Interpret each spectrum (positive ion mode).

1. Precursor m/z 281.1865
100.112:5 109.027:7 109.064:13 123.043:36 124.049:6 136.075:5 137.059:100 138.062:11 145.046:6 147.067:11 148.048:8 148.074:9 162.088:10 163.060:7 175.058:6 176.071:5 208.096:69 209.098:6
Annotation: Mefexamide, CCN(CC)CCNC(=O)COc1ccc(OC)cc1 or a close isomer (C15H24N2O3, [M+H]+). Confidence 0.90. RT 188 s.
Peak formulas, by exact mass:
  100.112 C6H14N+
  109.027 C6H5O2+
  109.064 C7H9O+
  123.043 C7H7O2+
  136.075 C8H10NO+
  137.059 C8H9O2+
  148.074 C9H10NO+
  208.096 C11H14NO3+ loss of C4H11N
Structure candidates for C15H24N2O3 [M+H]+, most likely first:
  Mefexamide, CCN(CC)CCNC(=O)COc1ccc(OC)cc1 0.17
  none of these 0.83

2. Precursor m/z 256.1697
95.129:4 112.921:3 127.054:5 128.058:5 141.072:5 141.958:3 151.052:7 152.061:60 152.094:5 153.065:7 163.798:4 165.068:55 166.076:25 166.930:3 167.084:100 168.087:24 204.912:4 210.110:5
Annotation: Composition C17H22NO+; not identified further. Likely class: Benzene and substituted derivatives. Confidence 1.00. RT 221 s.
Peak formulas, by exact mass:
  127.054 C10H7+
  167.084 C13H11+ loss of C4H11NO

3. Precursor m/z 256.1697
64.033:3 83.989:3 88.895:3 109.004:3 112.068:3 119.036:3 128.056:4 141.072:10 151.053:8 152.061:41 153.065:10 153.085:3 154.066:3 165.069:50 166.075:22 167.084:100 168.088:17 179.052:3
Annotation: Composition C17H22NO+; not identified further. Confidence 1.00. RT 222 s.
Peak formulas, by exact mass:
  167.084 C13H11+ loss of C4H11NO

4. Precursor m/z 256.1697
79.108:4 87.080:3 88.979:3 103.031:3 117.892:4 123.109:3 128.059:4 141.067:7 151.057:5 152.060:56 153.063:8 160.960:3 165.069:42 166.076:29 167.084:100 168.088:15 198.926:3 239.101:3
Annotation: Composition C17H22NO+; not identified further. Confidence 1.00. RT 229 s.
Peak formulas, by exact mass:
  167.084 C13H11+ loss of C4H11NO

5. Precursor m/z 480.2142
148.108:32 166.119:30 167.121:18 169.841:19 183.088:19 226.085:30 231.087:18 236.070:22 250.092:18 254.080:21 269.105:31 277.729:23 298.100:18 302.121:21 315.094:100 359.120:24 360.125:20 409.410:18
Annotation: Best structure, with high confidence: Nicardipine, COC(=O)C1=C(C)NC(C)=C(C(=O)OCCN(C)Cc2ccccc2)C1c1cccc([N+](=O)[O-])c1 (C26H29N3O6, [M+H]+). Confidence 1.00. RT 258 s.
Peak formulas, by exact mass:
  148.108 C5H14N3O2+
  166.119 C5H16N3O3+
  226.085 C14H12NO2+
  231.087 C10H15O6+
  236.070 C15H10NO2+
  254.080 C15H12NO3+
  269.105 C19H13N2+
  298.100 C12H16N3O6+
  315.094 C16H15N2O5+
  359.120 C18H19N2O6+
Structure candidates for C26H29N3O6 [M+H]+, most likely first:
  Nicardipine, COC(=O)C1=C(C)NC(C)=C(C(=O)OCCN(C)Cc2ccccc2)C1c1cccc([N+](=O)[O-])c1 1.00
  none of these 0.00

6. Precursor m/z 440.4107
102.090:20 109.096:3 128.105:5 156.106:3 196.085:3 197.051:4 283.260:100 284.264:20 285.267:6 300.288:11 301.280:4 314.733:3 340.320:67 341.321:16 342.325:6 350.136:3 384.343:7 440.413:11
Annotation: C27H54NO3+; most likely C27H53NO3 as [M+H]+. No structure assigned. Likely class: Fatty Acyls. Confidence 0.93. RT 359 s.
Peak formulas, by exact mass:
  102.090 C5H12NO+
  283.260 C18H35O2+
  300.288 C18H38NO2+
  340.320 C21H42NO2+
  384.343 C23H46NO3+ loss of C4H8
  440.413 C27H54NO3+ precursor
Structure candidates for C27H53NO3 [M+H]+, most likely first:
  CCCCCCCCCCCCCCCC(=O)OCCN1C(C)(C)CC(O)CC1(C)C (in silico) 0.21
  none of these 0.79

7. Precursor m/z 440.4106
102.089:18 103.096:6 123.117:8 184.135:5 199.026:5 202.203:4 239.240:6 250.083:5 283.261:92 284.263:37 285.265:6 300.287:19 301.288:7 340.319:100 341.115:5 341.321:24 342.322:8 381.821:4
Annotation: C27H54NO3+; most likely C27H53NO3 as [M+H]+. No structure assigned. Confidence 0.93. RT 361 s.
Peak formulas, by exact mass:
  102.089 C5H12NO+
  123.117 C9H15+
  283.261 C18H35O2+
  300.287 C18H38NO2+
  340.319 C21H42NO2+
Structure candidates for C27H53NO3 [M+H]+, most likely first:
  CCCCCCCCCCCCCCCC(=O)OCCN1C(C)(C)CC(O)CC1(C)C (in silico) 0.21
  none of these 0.79

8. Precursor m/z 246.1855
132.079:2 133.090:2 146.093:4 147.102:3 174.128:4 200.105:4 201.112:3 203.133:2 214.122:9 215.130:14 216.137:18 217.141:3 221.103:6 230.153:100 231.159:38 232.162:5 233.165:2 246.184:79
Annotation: C16H24NO+; most likely C16H23NO as [M+H]+. No structure assigned. Confidence 0.92. RT 390 s.
Peak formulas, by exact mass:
  216.137 C14H18NO+ loss of C2H6
  230.153 C15H20NO+ loss of CH4
  246.184 C16H24NO+ precursor
Structure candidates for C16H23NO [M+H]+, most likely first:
  5,7-ditert-butyl-2-methyl-1,3-benzoxazole, Cc1nc2cc(C(C)(C)C)cc(C(C)(C)C)c2o1 0.33
  6,8-ditert-butyl-2H-pyrano[2,3-c]pyridine, CC(C)(C)c1cc2c(c(C(C)(C)C)n1)OCC=C2 0.04
  none of these 0.63

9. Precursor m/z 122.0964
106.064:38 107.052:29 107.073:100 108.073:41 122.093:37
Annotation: C8H12N+; most likely C8H11N as [M+H]+. No structure assigned. Confidence 0.97. RT 452 s.
Peak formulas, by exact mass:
  106.064 C7H8N+ loss of CH4
Structure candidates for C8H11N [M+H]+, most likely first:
  N,N-Dimethylaniline, CN(C)c1ccccc1 0.49
  3,4-Dimethylaniline, Cc1ccc(N)cc1C 0.06
  2,4-Dimethylaniline, Cc1ccc(N)c(C)c1 0.04
  none of these 0.41

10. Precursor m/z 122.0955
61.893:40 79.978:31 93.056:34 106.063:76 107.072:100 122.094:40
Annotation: C8H12N+; most likely C8H11N as [M+H]+. No structure assigned. Confidence 0.97. RT 468 s.
Peak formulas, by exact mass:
  106.063 C7H8N+ loss of CH4
Structure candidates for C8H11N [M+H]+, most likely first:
  N,N-Dimethylaniline, CN(C)c1ccccc1 0.49
  2,4,6-Trimethylpyridine, Cc1cc(C)nc(C)c1 0.04
  3,4-Dimethylaniline, Cc1ccc(N)cc1C 0.04
  none of these 0.43

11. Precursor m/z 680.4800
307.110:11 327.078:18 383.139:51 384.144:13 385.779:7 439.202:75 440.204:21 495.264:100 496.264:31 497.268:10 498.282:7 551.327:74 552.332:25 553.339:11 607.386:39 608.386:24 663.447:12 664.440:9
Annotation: Composition C42H67NO4P+; not identified further. Likely class: Organic phosphoric acids and derivatives. Confidence 0.94. RT 505 s.
Peak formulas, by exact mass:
  383.139 C22H24O4P+
  439.202 C26H32O4P+
  495.264 C30H40O4P+
  496.264 C29H39NO4P+
  551.327 C34H48O4P+
  553.339 C34H50O4P+
  607.386 C38H56O4P+ loss of C4H11N
  608.386 C37H55NO4P+ loss of C5H12
  663.447 C42H64O4P+ loss of NH3
  664.440 C41H63NO4P+ loss of CH4

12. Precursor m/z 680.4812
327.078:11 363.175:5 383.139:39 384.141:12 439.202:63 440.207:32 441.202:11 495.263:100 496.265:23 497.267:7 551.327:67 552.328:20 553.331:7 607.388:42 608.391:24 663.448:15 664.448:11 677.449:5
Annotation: Composition C42H67NO4P+; not identified further. Likely class: Organic phosphoric acids and derivatives. Confidence 0.94. RT 506 s.
Peak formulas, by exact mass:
  383.139 C22H24O4P+
  439.202 C26H32O4P+
  495.263 C30H40O4P+
  551.327 C34H48O4P+
  607.388 C38H56O4P+ loss of C4H11N
  608.391 C37H55NO4P+ loss of C5H12
  663.448 C42H64O4P+ loss of NH3
  664.448 C41H63NO4P+ loss of CH4

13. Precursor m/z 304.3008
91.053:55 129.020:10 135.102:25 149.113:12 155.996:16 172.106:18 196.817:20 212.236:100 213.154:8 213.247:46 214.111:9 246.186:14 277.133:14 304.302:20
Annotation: Composition C21H38N+; not identified further. Likely class: Benzene and substituted derivatives. Confidence 0.94. RT 521 s.
Peak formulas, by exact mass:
  91.053 C7H7+
  212.236 C14H30N+ loss of C7H8
  304.302 C21H38N+ precursor

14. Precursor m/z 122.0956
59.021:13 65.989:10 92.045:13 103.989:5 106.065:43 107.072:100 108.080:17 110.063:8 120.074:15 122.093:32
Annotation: C8H12N+; most likely C8H11N as [M+H]+. No structure assigned. Confidence 0.95. RT 525 s.
Peak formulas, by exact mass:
  106.065 C7H8N+ loss of CH4
  108.080 C7H10N+ loss of CH2
Structure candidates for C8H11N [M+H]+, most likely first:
  N,N-Dimethylaniline, CN(C)c1ccccc1 0.35
  2,4,6-Trimethylpyridine, Cc1cc(C)nc(C)c1 0.11
  none of these 0.54

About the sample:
Acquired on: maXis
Preparation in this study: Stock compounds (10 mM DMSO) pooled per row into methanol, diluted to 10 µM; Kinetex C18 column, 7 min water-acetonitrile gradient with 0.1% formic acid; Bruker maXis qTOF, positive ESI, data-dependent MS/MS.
Extract: methanol
Dose: 10 µM
Run type: standard
Data set: NIH Pharmacologically Active Library
Accession: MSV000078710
